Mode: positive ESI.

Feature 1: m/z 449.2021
>50%: 213.1121 [C11H17O4+] / 167.0703 [C9H11O3+] / 163.0754 [C10H11O2+]
15-50%: 195.1014 [C11H15O3+] / 287.1478 [C14H23O6+] / 107.0491 [C7H7O+]
4-15%: 135.0802 [C9H11O+] / 214.1155 / 168.0741 / 211.0963 [C11H15O4+] / 164.0788 / 85.0286 [C4H5O2+] / 196.1048 / 193.0855 [C11H13O3+]
<4%: 121.0649 / 153.0187 / 288.1510
Call: Ion C20H33O11+, likely [M+H]+ of C20H32O11; structure open. Observed at 2.0 min.
Ranked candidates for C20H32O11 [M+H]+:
- 0.08 COc1cc(CCCO)cc(OC)c1OC(CO)COC1OC(CO)C(O)C(O)C1O (in silico)
- 0.04 COc1cc(OC(CO)COC2OC(CO)C(O)C(O)C2O)c(OC)cc1CCCO
- 0.88 not listed

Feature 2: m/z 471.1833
>50%: 471.1834 [C20H32NaO11+ (precursor)]
15-50%: 234.0862 [C11H15NaO4+•]
4-15%: 259.0782 [C9H16NaO7+] / 185.0420 [C6H10NaO5+] / 235.0911 / 441.1729 [C19H30NaO10+ (loss of CH2O)]
<4%: 113.0209 [C3H6NaO3+] / 277.1041 [C13H18NaO5+] / 219.0630 [C10H12NaO4+] / 95.0104 [C3H4NaO2+] / 203.0524 [C6H12NaO6+] / 201.0370 [C6H10NaO6+] / 112.0131 / 440.1662 / 83.0105 [C2H4NaO2+] / 96.0182 / 84.0183 / 309.1309 [C14H22NaO6+]
Call: Ion C20H32NaO11+, likely [M+Na]+ of C20H32O11; structure open. Class: Benzene and substituted derivatives. Observed at 2.0 min.
Ranked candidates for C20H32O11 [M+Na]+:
- 0.19 COc1cc(CCCO)cc(OC)c1OC(CO)COC1OC(CO)C(O)C(O)C1O (in silico)
- 0.13 COc1cc(OC(CO)COC2OC(CO)C(O)C(O)C2O)c(OC)cc1CCCO
- 0.68 not listed

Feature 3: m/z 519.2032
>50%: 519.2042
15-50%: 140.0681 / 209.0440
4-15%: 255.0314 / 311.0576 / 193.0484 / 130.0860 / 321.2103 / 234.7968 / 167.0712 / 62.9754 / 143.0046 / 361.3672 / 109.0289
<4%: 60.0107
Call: No confident match or formula. Observed at 1.8 min.

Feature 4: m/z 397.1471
>50%: 397.1463 [C17H26NaO9+ (precursor)]
15-50%: 201.1120 [C10H17O4+]
4-15%: 235.0938 [C11H16NaO4+] / 199.0965 [C10H15O4+] / 163.0757 [C10H11O2+] / 234.0857 [C11H15NaO4+•] / 140.0681 / 137.0960 [C9H13O+] / 205.0474 [C9H10NaO4+] / 153.0912 [C9H13O2+] / 185.0417 [C6H10NaO5+]
<4%: 135.0802 [C9H11O+] / 181.0857 [C10H13O3+] / 109.1008 [C8H13+] / 119.0853 [C9H11+] / 200.0999 / 165.0910 [C10H13O2+] / 217.1066 [C10H17O5+]
Call: Ion C17H26NaO9+, likely [M+Na]+ of C17H26O9; structure open. Observed at 1.9 min.

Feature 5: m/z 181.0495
>50%: 181.0495 [C9H9O4+ (precursor)]
15-50%: 153.0547 [C8H9O3+ (loss of CO)] / 121.0648 / 121.0284 [C7H5O2+ (loss of C2H4O2)] / 163.0754
4-15%: 56.9652 / 93.0699 [C7H9+ (loss of C2O4)] / 135.0804 / 163.0390 [C9H7O3+ (loss of H2O)] / 121.1014 / 95.0492 [C6H7O+ (loss of C3H2O3)] / 149.0237 [C8H5O3+ (loss of CH4O)] / 111.9681 / 93.0335 [C6H5O+ (loss of C3H4O3)] / 149.0596 / 123.0803 / 79.0544 [C6H7+] / 65.0390 [C5H5+]
Call: The ion is C9H9O4+. Observed at 1.9 min.

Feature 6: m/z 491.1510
>50%: 205.0471 [C9H10NaO4+]
15-50%: 491.1516 [C22H28NaO11+ (precursor)] / 266.0757 [C11H15NaO6+•] / 97.0284 [C5H5O2+]
4-15%: 206.0504 / 163.0390 [C9H7O3+] / 267.0813
<4%: 85.0285 / 175.0603 / 147.0445 / 115.0389
Call: Ion C22H28NaO11+, likely [M+Na]+ of C22H28O11; structure open. Observed at 2.1 min.
Ranked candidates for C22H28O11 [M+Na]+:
- 0.19 COc1cc(C(=O)C(CO)Oc2c(OC)cc(C(O)C(O)CO)cc2OC)cc(OC)c1O (in silico)
- 0.81 not listed

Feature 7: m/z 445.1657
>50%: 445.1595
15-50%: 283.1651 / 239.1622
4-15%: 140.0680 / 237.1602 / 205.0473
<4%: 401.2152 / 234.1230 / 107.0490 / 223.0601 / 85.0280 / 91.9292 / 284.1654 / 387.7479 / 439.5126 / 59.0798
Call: Not annotated. Observed at 1.9 min.

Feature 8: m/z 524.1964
>50%: 85.0285 [C4H5O2+] / 140.0682
15-50%: 145.0496 [C6H9O4+] / 127.0389 [C6H7O3+] / 97.0284 [C5H5O2+] / 129.0546 [C6H9O3+]
4-15%: 69.0339 [C4H5O+] / 71.0495 [C4H7O+] / 199.0604 [C9H11O5+] / 163.0601 [C6H11O5+] / 133.0495 [C5H9O4+] / 83.0493 [C5H7O+] / 111.0439 [C6H7O2+] / 109.0284 [C6H5O2+] / 91.0389 [C3H7O3+] / 147.0650 [C6H11O4+] / 61.0288 [C2H5O2+] / 73.0288 [C3H5O2+]
Call: Ion C21H34NO14+, likely [M+NH4]+ of C21H30O14; structure open. Observed at 1.9 min.

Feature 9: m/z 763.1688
>50%: 393.0793 [C16H18NaO10+]
15-50%: 231.0264 [C10H8NaO5+] / 394.0825
4-15%: 232.0297
<4%: 185.0420
Call: The ion is C32H36NaO20+. Observed at 1.9 min.

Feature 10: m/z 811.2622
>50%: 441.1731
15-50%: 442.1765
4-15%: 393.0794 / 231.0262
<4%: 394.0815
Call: Unassigned. Observed at 1.9 min.

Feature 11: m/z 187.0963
>50%: 123.0804 [C8H11O+ (loss of CH2O2 + H2O)]
15-50%: 95.0855 [C7H11+ (loss of C2H4O4)] / 81.0700 [C6H9+] / 151.0754 [C9H11O2+ (loss of 2 H2O)] / 141.0909 [C8H13O2+ (loss of CH2O2)] / 79.0544 [C6H7+]
4-15%: 105.0699 [C8H9+ (loss of CH6O4)] / 153.0910 / 124.0838 / 107.0855 [C8H11+ (loss of CH4O4)] / 135.0804 / 187.0965 [C9H15O4+ (precursor)] / 93.0699 [C7H9+ (loss of C2H6O4)] / 169.0859 [C9H13O3+ (loss of H2O)] / 84.0445 / 125.0961 [C8H13O+ (loss of CH2O3)]
<4%: 96.0888 / 152.0788
Call: The ion is C9H15O4+. Observed at 2.0 min.

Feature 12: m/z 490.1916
>50%: 85.0285 [C4H5O2+] / 129.0546 [C6H9O3+] / 71.0494 [C4H7O+]
15-50%: 147.0441 / 165.0548 [C9H9O3+] / 147.0648 [C6H11O4+]
4-15%: 83.0492 [C5H7O+] / 111.0442 [C6H7O2+] / 57.0340 [C3H5O+] / 97.0284 [C5H5O2+] / 75.0443 [C3H7O2+] / 293.1013 / 127.0392 [C6H7O3+] / 130.0578 / 323.0439 / 86.0319 / 447.3505
<4%: 299.0437
Call: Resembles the [M+NH4]+ spectrum of Glucopyranoside, 4-ethenylphenyl 6-O-(6-deoxy-alpha-L-mannopyranosyl)- (C=Cc1ccc(OC2OC(COC3OC(C)C(O)C(O)C3O)C(O)C(O)C2O)cc1, m/z 446.2021); the precursor differs by +CO2. (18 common, 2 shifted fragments) Formula C21H28O12, [M+NH4]+. The formula is firmer than the structure. Observed at 1.9 min.

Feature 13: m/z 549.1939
>50%: 549.1960 [C25H34NaO12+ (precursor)]
15-50%: 189.0523 [C9H10NaO3+] / 387.1417 [C19H24NaO7+] / 192.0394 [C8H9NaO4+•]
4-15%: 185.0428 [C6H10NaO5+] / 140.0684 / 291.0393 / 249.0283 / 388.1447
<4%: 190.0597 [C9H11NaO3+•] / 267.1570 [C13H24NaO4+] / 177.0167 [C7H6NaO4+] / 85.0286 [C4H5O2+] / 353.1249 [C17H21O8+] / 170.9974 / 502.3785 / 415.8811 / 172.1812
Call: The ion is C25H34NaO12+. Observed at 2.1 min.

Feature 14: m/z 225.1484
>50%: 123.0804 [C8H11O+] / 149.0962 [C10H13O+ (loss of C3H8O2)] / 207.1379 [C13H19O2+ (loss of H2O)] / 99.0441 [C5H7O2+] / 121.1012 [C9H13+] / 119.0855 [C9H11+] / 111.0804 [C7H11O+] / 81.0700 [C6H9+] / 93.0700 [C7H9+]
15-50%: 107.0856 [C8H11+] / 189.0910 / 165.0547 / 95.0855 [C7H11+] / 165.1276 [C11H17O+ (loss of C2H4O2)] / 95.0491 [C6H7O+] / 147.1169 [C11H15+ (loss of C2H6O3)] / 105.0699 [C8H9+] / 161.1323 [C12H17+ (loss of CH2O2 + H2O)]
Call: The ion is C13H21O3+. Observed at 2.1 min.

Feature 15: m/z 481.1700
>50%: 177.0546 [C10H9O3+]
15-50%: 151.0390 [C8H7O3+] / 149.0598 [C9H9O2+] / 301.1062 [C17H17O5+]
4-15%: 273.1118 [C16H17O4+] / 178.0580 / 169.1225 [C10H17O2+] / 109.1012 [C8H13+] / 151.1114 [C10H15O+] / 241.0865 [C15H13O3+]
<4%: 319.1169 / 137.0597 / 85.0286 / 73.0287 / 115.0388 / 152.0421 / 302.1097 / 151.0751
Call: Ion C23H29O11+, likely [M+H]+ of C23H28O11; structure open. Observed at 1.9 min.

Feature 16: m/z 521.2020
>50%: 131.0491 [C9H7O+]
15-50%: 163.0753 [C10H11O2+] / 161.0598 [C10H9O2+]
4-15%: 103.0543 [C8H7+] / 132.0527 / 133.0647 [C9H9O+] / 137.0600 [C8H9O2+]
<4%: 140.0684 / 447.3471 / 187.0754 / 105.0697 / 147.0443
Call: The ion is C26H33O11+. Observed at 2.1 min.

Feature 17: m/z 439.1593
>50%: 439.1573 [C21H27O10+ (precursor)] / 183.0652 [C9H11O4+] / 167.0702 [C9H11O3+] / 155.0703 [C8H11O3+]
15-50%: 123.0441 [C7H7O2+] / 151.0390 [C8H7O3+] / 375.1442 [C20H23O7+ (loss of CH2O2 + H2O)] / 140.0683 / 107.0490 [C7H7O+]
4-15%: 95.0491 [C6H7O+] / 301.1075 [C17H17O5+] / 225.0757 [C11H13O5+] / 140.0469 [C7H8O3+•] / 181.0492 [C9H9O4+] / 339.1238 [C20H19O5+] / 195.0650 [C10H11O4+] / 243.0863 [C11H15O6+] / 137.0595 [C8H9O2+]
Call: Ion C21H27O10+, likely [M+H]+ of C21H26O10; structure open. Observed at 2.0 min.
Ranked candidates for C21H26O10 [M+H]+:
- 0.19 COc1cc(C(O)C(CO)Oc2c(OC)cc(C(=O)CO)cc2OC)cc(OC)c1O (in silico)
- 0.81 not listed

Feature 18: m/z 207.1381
>50%: 149.0962 [C10H13O+ (loss of C3H6O)] / 95.0855 [C7H11+] / 207.1380 [C13H19O2+ (precursor)]
15-50%: 84.9598 / 123.0804 [C8H11O+ (loss of C5H8O)] / 147.1167 [C11H15+ (loss of C2H4O2)] / 119.0856 [C9H11+ (loss of C4H8O2)] / 107.0857 [C8H11+] / 189.1270 [C13H17O+ (loss of H2O)] / 149.0600 [C9H9O2+ (loss of C4H10)] / 161.1322 [C12H17+ (loss of CH2O2)] / 143.9970 / 151.0396
4-15%: 197.0123 / 165.1275 [C11H17O+ (loss of C2H2O)] / 105.0699 [C8H9+] / 147.0801 [C10H11O+ (loss of C3H8O)] / 150.0994
Call: The ion is C13H19O2+. Observed at 1.9 min.

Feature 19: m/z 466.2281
>50%: 213.1121 [C11H17O4+] / 167.0703 [C9H11O3+]
15-50%: 163.0754 [C10H11O2+] / 287.1483 [C14H23O6+] / 195.1015 [C11H15O3+]
4-15%: 214.1154 / 211.0966 [C11H15O4+] / 107.0491 [C7H7O+] / 288.1518 / 135.0804 [C9H11O+] / 168.0737 / 196.1049 / 153.0182 [C7H5O4+] / 164.0787
<4%: 193.0858 / 137.0597 / 139.0389 / 447.3468
Call: Ion C20H36NO11+, likely [M+NH4]+ of C20H32O11; structure open. Observed at 2.0 min.
Ranked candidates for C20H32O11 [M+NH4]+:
- 0.14 COc1cc(CCCO)cc(OC)c1OC(CO)COC1OC(CO)C(O)C(O)C1O (in silico)
- 0.06 COc1cc(OC(CO)COC2OC(CO)C(O)C(O)C2O)c(OC)cc1CCCO
- 0.80 not listed

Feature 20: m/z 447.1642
>50%: 447.1628 [C21H28NaO9+ (precursor)]
15-50%: 250.0809 [C11H15NaO5+•] / 205.0471 [C9H10NaO4+]
4-15%: 251.0847
<4%: 285.1288 / 85.0286 [C4H5O2+] / 151.0395 [C8H7O3+] / 97.0285 [C5H5O2+] / 240.1654 / 117.0698 [C9H9+] / 127.0390 [C6H7O3+] / 87.0441 [C4H7O2+] / 239.1614 / 69.0339 [C4H5O+] / 203.0690 / 313.7594 / 266.1477 / 407.8833
Call: Ion C21H28NaO9+, likely [M+Na]+ of C21H28O9; structure open. Observed at 2.1 min.
Ranked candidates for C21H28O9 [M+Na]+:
- 0.46 COc1cc(C(O)C(CO)Oc2c(OC)cc(CC(O)CO)cc2OC)ccc1O
- 0.08 COc1cc(C(O)C(CO)Oc2c(OC)cc(C(C)O)cc2OC)cc(OC)c1O
- 0.46 not listed

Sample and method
Organism or sample type: Mus musculus
MS platform: Q Exactive
Preparation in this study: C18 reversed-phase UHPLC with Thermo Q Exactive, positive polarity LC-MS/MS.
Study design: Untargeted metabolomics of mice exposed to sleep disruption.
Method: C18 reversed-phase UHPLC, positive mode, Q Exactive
Strain: C57BL/6N
Treatment: sleep disruption (group not specified)
Project: ONR MouseStudy
